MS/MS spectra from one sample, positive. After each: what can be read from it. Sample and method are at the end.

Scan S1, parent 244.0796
strong (>30%): 244.079 [precursor]
medium (5-30%): 203.053 [C6H12NaO6+] 226.069 [C8H13NNaO5+]
weak (<5%): 86.061 [C4H8NO+] 98.061 [C5H8NO+] 100.076 [C5H10NO+] 124.075 [C7H10NO+] 143.031 148.037 152.070 [C8H10NO2+] 156.077 180.064 [C7H11NNaO3+] 182.080 184.058 [C6H11NNaO4+] 184.133 208.097 208.134 226.107
Best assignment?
Ion formula C8H15NNaO6+; adduct and structure open. Estimated probability 0.94. Retention time: 0.7 min.

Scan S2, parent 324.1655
strong (>30%): 146.081 [C6H12NO3+] 160.097 [C7H14NO3+]
medium (5-30%): 82.066 [C5H8N+] 84.045 [C4H6NO+] 85.029 [C4H5O2+] 87.045 [C4H7O2+] 88.076 [C4H10NO+] 98.060 [C5H8NO+] 100.076 [C5H10NO+] 111.044 [C6H7O2+] 118.087 [C5H12NO2+] 128.071 [C6H10NO2+] 130.086 [C6H12NO2+] 142.086 [C7H12NO2+] 144.102 [C7H14NO2+] 178.108 [C7H16NO4+] 292.139 [C12H22NO7+] 306.156 [C13H24NO7+]
Best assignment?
Ion formula C13H26NO8+; adduct and structure open. Estimated probability 0.98. Retention time: 0.8 min.

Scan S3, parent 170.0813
strong (>30%): 83.050 [C5H7O+] 110.060 [C6H8NO+] 111.044 [C6H7O2+] 128.071 [C6H10NO2+] 152.107 170.081 [precursor]
medium (5-30%): 82.066 [C5H8N+] 84.045 [C4H6NO+] 86.061 [C4H8NO+] 96.045 [C5H6NO+] 98.060 [C5H8NO+] 100.076 [C5H10NO+] 124.076 [C7H10NO+] 124.112 126.055 [C6H8NO2+] 146.993 152.071 [C8H10NO2+]
weak (<5%): 138.091
Annotation?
Ion formula C8H12NO3+; adduct and structure open. Estimated probability 1.00. Retention time: 0.8 min.

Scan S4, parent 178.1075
strong (>30%): 84.045 [C4H6NO+] 98.061 [C5H8NO+] 99.045 [C5H7O2+] 118.087 [C5H12NO2+] 160.097 [C7H14NO3+] 178.108 [precursor]
medium (5-30%): 82.066 [C5H8N+] 85.029 [C4H5O2+] 86.061 [C4H8NO+] 87.045 [C4H7O2+] 100.076 [C5H10NO+] 102.055 [C4H8NO2+] 104.071 [C4H10NO2+] 110.060 [C6H8NO+] 114.092 [C6H12NO+] 128.071 [C6H10NO2+] 142.086 [C7H12NO2+] 146.081 [C6H12NO3+]
What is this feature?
Likely formula C7H15NO4 ([M+H]+, ion C7H16NO4+). Estimated probability 0.90. Retention time: 0.6 min.

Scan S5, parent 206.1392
strong (>30%): 206.139 [precursor]
medium (5-30%): 83.050 [C5H7O+] 85.029 [C4H5O2+] 128.071 [C6H10NO2+] 170.081
weak (<5%): 84.045 [C4H6NO+] 86.061 [C4H8NO+] 88.076 [C4H10NO+] 99.045 [C5H7O2+] 100.076 [C5H10NO+] 101.060 [C5H9O2+] 110.060 [C6H8NO+] 111.045 [C6H7O2+] 126.055 [C6H8NO2+] 146.081 [C6H12NO3+] 188.092 188.108 188.128 [C9H18NO3+]
What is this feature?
Ion formula C9H20NO4+; adduct and structure open. Estimated probability 1.00. Retention time: 0.7 min.

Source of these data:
Source given for the study: environmental samples
MS platform: Q Exactive
Preparation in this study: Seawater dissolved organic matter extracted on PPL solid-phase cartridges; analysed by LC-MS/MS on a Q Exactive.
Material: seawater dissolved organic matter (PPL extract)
Setting: coastal survey (SMART)
Extract: PPL solid phase extraction
Data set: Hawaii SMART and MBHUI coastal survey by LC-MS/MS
